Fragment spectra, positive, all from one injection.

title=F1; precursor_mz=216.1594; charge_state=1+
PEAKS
86.0963=999 <C5H12N+>;
132.1018=839 <C6H14NO2+>;
170.1544=161 <C10H20NO+>;
85.0648=128 <C5H9O+>;
216.1580=59 <precursor>;
131.0499=54
Call: Ion C11H22NO3+, likely [M+H]+ of C11H21NO3; structure open. Class: Carboxylic acids and derivatives. tR 6.5 min.
Ranked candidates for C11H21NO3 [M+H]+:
  4-methyl-2-(3-methylbutanoylamino)pentanoic acid, CC(C)CC(=O)NC(CC(C)C)C(=O)O (in silico): 0.05
  4-methyl-2-(2-methylbutanoylamino)pentanoic acid, CCC(C)C(=O)NC(CC(C)C)C(=O)O: 0.05
  other: 0.90

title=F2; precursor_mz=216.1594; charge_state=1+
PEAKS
86.0964=999 <C5H12N+>;
132.1016=868 <C6H14NO2+>;
170.1533=101 <C10H20NO+>;
85.0650=100 <C5H9O+>;
87.0992=63;
133.1041=58;
198.1488=43 <C11H20NO2+>
Call: Ion C11H22NO3+, likely [M+H]+ of C11H21NO3; structure open. tR 6.5 min.
Ranked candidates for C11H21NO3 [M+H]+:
  4-methyl-2-(3-methylbutanoylamino)pentanoic acid, CC(C)CC(=O)NC(CC(C)C)C(=O)O (in silico): 0.05
  4-methyl-2-(2-methylbutanoylamino)pentanoic acid, CCC(C)C(=O)NC(CC(C)C)C(=O)O: 0.05
  other: 0.90

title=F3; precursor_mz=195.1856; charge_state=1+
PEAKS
195.1853=999 <precursor>;
109.0760=432 <C6H9N2+>;
152.1306=317;
110.0789=43;
153.1343=35;
139.1236=22 <C8H15N2+>;
165.1380=17
Call: The ion is C12H23N2+. tR 6.5 min.

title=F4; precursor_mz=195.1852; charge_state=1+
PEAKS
195.1852=999 <precursor>;
109.0757=546 <C6H9N2+>;
152.1305=385;
153.1350=52;
110.0796=45;
139.1219=22;
95.0854=20
Call: The ion is C12H23N2+. tR 6.6 min.

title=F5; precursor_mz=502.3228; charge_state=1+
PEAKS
86.0964=999 <C5H12N+>;
502.3242=232 <precursor>;
173.1284=190 <C8H17N2O2+>;
314.2070=186 <C15H28N3O4+>;
427.2907=178 <C21H39N4O5+>;
296.1966=144 <C15H26N3O3+>;
201.1243=128;
183.1116=115 <C7H13N5O+•>;
302.2074=90 <C14H28N3O4+>;
399.2964=85 <C20H39N4O4+>;
189.1241=85 <C8H17N2O3+>;
120.0814=76 <C8H10N+>;
116.0702=66 <C5H10NO2+>;
129.1022=61 <C6H13N2O+>;
428.2938=59;
227.1762=55 <C12H23N2O2+>;
87.1003=54;
128.0706=52 <C6H10NO2+>
Call: Ion C23H44N5O7+, likely [M+H]+ of C23H43N5O7; structure open. tR 6.6 min.

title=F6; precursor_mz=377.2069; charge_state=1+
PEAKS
172.1120=999 <C12H14N+>;
377.2065=950 <precursor>;
218.1177=589 <C13H16NO2+>;
82.0651=285 <C5H8N+>;
120.0805=220 <C8H10N+>;
241.1547=157 <C12H21N2O3+>;
220.1324=112 <C13H18NO2+>;
86.0962=101 <C5H12N+>;
195.1490=100 <C11H19N2O+>;
173.1152=97;
219.1490=95 <C13H19N2O+>;
219.1212=82;
247.1439=76 <C14H19N2O2+>;
129.0699=75 <C10H9+>;
91.0543=71 <C7H7+>;
128.0704=58 <C6H10NO2+>;
72.0802=57 <C4H10N+>;
118.0652=41 <C8H8N+>
Call: Ion C20H29N2O5+, likely [M+H]+ of C20H28N2O5; structure open. tR 6.6 min.

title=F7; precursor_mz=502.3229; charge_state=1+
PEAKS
86.0961=999 <C5H12N+>;
502.3219=230 <precursor>;
314.2066=217 <C15H28N3O4+>;
173.1283=203 <C8H17N2O2+>;
427.2901=178 <C21H39N4O5+>;
201.1227=165 <C9H17N2O3+>;
296.1964=153 <C15H26N3O3+>;
189.1230=96 <C8H17N2O3+>;
183.1138=85;
302.2091=78;
399.2961=71 <C20H39N4O4+>;
87.0992=50;
120.0802=49 <C8H10N+>;
199.1807=47 <C11H23N2O+>;
428.2933=40;
72.0805=35;
128.0712=35;
227.1752=34
Call: Ion C23H44N5O7+, likely [M+H]+ of C23H43N5O7; structure open. Class: Polypeptides. tR 6.6 min.

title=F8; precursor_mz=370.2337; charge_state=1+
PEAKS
128.0703=999 <C6H10NO2+>;
86.0960=434 <C5H12N+>;
370.2343=240 <precursor>;
82.0650=148 <C5H8N+>;
241.1557=141;
120.0802=92 <C8H10N+>;
84.0804=73 <C5H10N+>;
242.1501=69 <C11H20N3O3+>;
154.1598=69 <C10H20N+>;
309.2152=68;
129.0751=68;
110.0707=61 <C5H8N3+>;
70.0645=57 <C4H8N+>;
116.0706=51 <C5H10NO2+>
Call: The ion is C18H32N3O5+. This ion alone may not settle the call. tR 6.6 min.

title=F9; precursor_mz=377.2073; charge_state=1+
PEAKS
172.1120=999 <C12H14N+>;
377.2068=721 <precursor>;
218.1174=504 <C13H16NO2+>;
82.0649=363 <C5H8N+>;
120.0807=237 <C8H10N+>;
86.0963=187 <C5H12N+>;
241.1544=176 <C12H21N2O3+>;
220.1339=138 <C13H18NO2+>;
173.1143=136;
195.1498=117 <C11H19N2O+>;
70.0648=88 <C4H8N+>;
128.0706=88 <C6H10NO2+>;
91.0542=84 <C7H7+>;
72.0807=65 <C4H10N+>;
219.1484=54 <C13H19N2O+>;
118.0654=52 <C8H8N+>;
129.0695=52 <C10H9+>;
247.1449=52 <C14H19N2O2+>
Call: Ion C20H29N2O5+, likely [M+H]+ of C20H28N2O5; structure open. Class: Carboxylic acids and derivatives. tR 6.6 min.

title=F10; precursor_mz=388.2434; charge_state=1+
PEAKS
86.0963=999 <C5H12N+>;
146.1175=342 <C7H16NO2+>;
243.1336=247 <C11H19N2O4+>;
215.1389=137 <C10H19N2O3+>;
120.0806=125 <C8H10N+>;
84.0443=123 <C4H6NO+>;
197.1290=121 <C10H17N2O2+>;
102.0556=115 <C4H8NO2+>;
84.0821=95;
110.0710=91 <C5H8N3+>;
70.0653=80 <C4H8N+>;
230.1384=69 <C11H20NO4+>;
145.0762=67 <C9H9N2+>;
116.0703=67 <C5H10NO2+>;
98.0965=53 <C6H12N+>;
244.1349=52;
72.0802=51 <C4H10N+>
Call: Ion C18H34N3O6+, likely [M+H]+ of C18H33N3O6; structure open. tR 6.7 min.

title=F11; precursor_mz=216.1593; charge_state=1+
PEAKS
86.0962=999 <C5H12N+>;
132.1018=949 <C6H14NO2+>;
85.0645=145 <C5H9O+>;
170.1537=87 <C10H20NO+>;
87.0995=66;
133.1047=52;
216.1593=49 <precursor>
Call: Ion C11H22NO3+, likely [M+H]+ of C11H21NO3; structure open. tR 6.8 min.
Ranked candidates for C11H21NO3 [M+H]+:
  4-methyl-2-(3-methylbutanoylamino)pentanoic acid, CC(C)CC(=O)NC(CC(C)C)C(=O)O (in silico): 0.05
  4-methyl-2-(2-methylbutanoylamino)pentanoic acid, CCC(C)C(=O)NC(CC(C)C)C(=O)O: 0.05
  other: 0.90

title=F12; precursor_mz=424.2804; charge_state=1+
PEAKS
424.2808=999 <precursor>;
110.0711=715 <C5H8N3+>;
156.0765=331 <C6H10N3O2+>;
86.0963=223 <C5H12N+>;
95.0602=165 <C5H7N2+>;
422.2645=155;
120.0800=122 <C8H10N+>;
168.0770=119 <C7H10N3O2+>;
97.1012=103 <C7H13+>;
125.0965=82 <C8H13O+>;
378.2777=64;
180.1006=62;
84.0440=55 <C4H6NO+>
Call: Ion C22H38N3O5+, likely [M+H]+ of C22H37N3O5; structure open. tR 6.8 min.
Ranked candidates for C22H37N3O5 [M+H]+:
  O=C(O)CCCCCCCCCCCCCCC(=O)NC(Cc1cnc[nH]1)C(=O)O (in silico): 0.13
  CCCCCCCC(=O)OCCCCCCCC(=O)NC(Cc1cnc[nH]1)C(=O)O (in silico): 0.03
  other: 0.84

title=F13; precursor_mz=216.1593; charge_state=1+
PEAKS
132.1020=999 <C6H14NO2+>;
86.0965=977 <C5H12N+>;
85.0646=197 <C5H9O+>;
170.1537=82 <C10H20NO+>;
133.1045=74;
87.1000=56;
216.1602=49 <precursor>
Call: Ion C11H22NO3+, likely [M+H]+ of C11H21NO3; structure open. tR 6.8 min.
Ranked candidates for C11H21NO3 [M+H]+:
  4-methyl-2-(3-methylbutanoylamino)pentanoic acid, CC(C)CC(=O)NC(CC(C)C)C(=O)O (in silico): 0.05
  4-methyl-2-(2-methylbutanoylamino)pentanoic acid, CCC(C)C(=O)NC(CC(C)C)C(=O)O: 0.05
  other: 0.90

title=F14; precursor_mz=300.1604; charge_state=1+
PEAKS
300.1601=999 <precursor>;
212.1063=252 <C14H14NO+>;
86.0961=220 <C5H12N+>;
243.0894=190 <C14H13NO3+•>;
116.0704=171 <C5H10NO2+>;
255.1133=115;
226.0860=112 <C14H12NO2+>;
244.0972=80 <C14H14NO3+>;
72.0804=55 <C4H10N+>
Call: The ion is C18H22NO3+. tR 6.8 min.

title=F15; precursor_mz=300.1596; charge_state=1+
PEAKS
300.1594=999 <precursor>;
212.1070=379 <C14H14NO+>;
243.0881=222 <C14H13NO3+•>;
86.0964=157 <C5H12N+>;
226.0865=137 <C14H12NO2+>;
116.0704=102 <C5H10NO2+>;
244.0952=72;
70.0651=71 <C4H8N+>;
184.1341=45;
213.1096=43;
107.0492=37 <C7H7O+>
Call: The ion is C18H22NO3+. tR 6.8 min.

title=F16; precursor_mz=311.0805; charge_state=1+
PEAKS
311.0809=999 <precursor>;
156.0769=759 <C6H10N3O2+>;
108.0444=559 <C6H6NO+>;
92.0493=391 <C6H6N+>;
309.1785=297;
156.0109=255 <C6H6NO2S+>;
86.0965=154;
116.0706=123;
154.0607=93 <C6H8N3O2+>;
127.0513=70;
173.0585=67;
223.2174=66;
155.0689=61;
120.0816=60;
70.0643=54;
245.1026=54 <C12H13N4O2+>;
218.0229=53 <C6H8N3O4S+>
Call: Level 3: C12H14N4O4S | [M+H]+ | Sulfadimethoxine or isomer | COc1cc(NS(=O)(=O)c2ccc(N)cc2)nc(OC)n1 Alternative with the same formula: Sulfadoxine (COc1ncnc(NS(=O)(=O)c2ccc(N)cc2)c1OC). tR 6.9 min.

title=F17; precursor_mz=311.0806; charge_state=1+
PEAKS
311.0808=999 <precursor>;
156.0766=781 <C6H10N3O2+>;
108.0442=573 <C6H6NO+>;
156.0112=314 <C6H6NO2S+>;
92.0495=298 <C6H6N+>;
309.1789=179;
116.0702=156;
86.0967=125;
246.1116=81;
72.0806=78;
173.0587=74;
154.0608=73 <C6H8N3O2+>;
155.0688=71;
120.0813=69;
228.1013=57;
292.1181=57;
157.0778=56;
218.0231=54 <C6H8N3O4S+>
Call: Tentative: Sulfadimethoxine (C12H14N4O4S, [M+H]+), COc1cc(NS(=O)(=O)c2ccc(N)cc2)nc(OC)n1, or a close isomer. Ambiguous: Sulfadoxine (COc1ncnc(NS(=O)(=O)c2ccc(N)cc2)c1OC) fits too. tR 6.9 min.

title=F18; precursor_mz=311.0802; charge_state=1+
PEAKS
311.0807=999 <precursor>;
156.0768=795 <C6H10N3O2+>;
108.0442=568 <C6H6NO+>;
92.0495=350 <C6H6N+>;
156.0112=237 <C6H6NO2S+>;
86.0962=123;
116.0707=117;
154.0616=104 <C6H8N3O2+>;
309.1788=71;
157.0790=70;
120.0801=65;
72.0805=62;
155.0689=61;
245.1032=55 <C12H13N4O2+>;
110.0710=53;
218.0231=51 <C6H8N3O4S+>;
173.0590=49;
91.0538=44
Call: C12H14N4O4S, [M+H]+: Sulfadimethoxine or an isomer (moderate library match). COc1cc(NS(=O)(=O)c2ccc(N)cc2)nc(OC)n1 Ambiguous: Sulfadoxine (COc1ncnc(NS(=O)(=O)c2ccc(N)cc2)c1OC) fits too. tR 6.9 min.

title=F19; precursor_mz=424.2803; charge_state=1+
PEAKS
424.2804=999 <precursor>;
110.0713=899 <C5H8N3+>;
156.0769=349 <C6H10N3O2+>;
86.0966=227 <C5H12N+>;
97.1013=126 <C7H13+>;
378.2755=116 <C21H36N3O3+>;
120.0805=93 <C8H10N+>;
125.0966=91 <C8H13O+>;
95.0609=75 <C5H7N2+>;
112.0865=57 <C5H10N3+>;
180.1017=51 <C10H14NO2+>;
116.0699=39 <C5H10NO2+>
Call: Ion C22H38N3O5+, likely [M+H]+ of C22H37N3O5; structure open. Class: Carboxylic acids and derivatives. tR 7.0 min.
Ranked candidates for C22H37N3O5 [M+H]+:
  O=C(O)CCCCCCCCCCCCCCC(=O)NC(Cc1cnc[nH]1)C(=O)O (in silico): 0.13
  CCCCCCCC(=O)OCCCCCCCC(=O)NC(Cc1cnc[nH]1)C(=O)O (in silico): 0.03
  other: 0.84

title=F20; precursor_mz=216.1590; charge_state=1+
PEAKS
86.0963=999 <C5H12N+>;
132.1019=814 <C6H14NO2+>;
85.0643=141 <C5H9O+>;
170.1534=73 <C10H20NO+>;
87.0994=58;
146.1170=54 <C7H16NO2+>;
133.1065=52;
216.1587=43 <precursor>
Call: Ion C11H22NO3+, likely [M+H]+ of C11H21NO3; structure open. Class: Carboxylic acids and derivatives. tR 7.0 min.
Ranked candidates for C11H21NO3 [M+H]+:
  4-methyl-2-(3-methylbutanoylamino)pentanoic acid, CC(C)CC(=O)NC(CC(C)C)C(=O)O (in silico): 0.05
  4-methyl-2-(2-methylbutanoylamino)pentanoic acid, CCC(C)C(=O)NC(CC(C)C)C(=O)O: 0.05
  other: 0.90

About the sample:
Source: Pseudoalteromonas
Instrument: impact II
Extract: fresh (wet) material
Material: bacterial culture from coral isolate
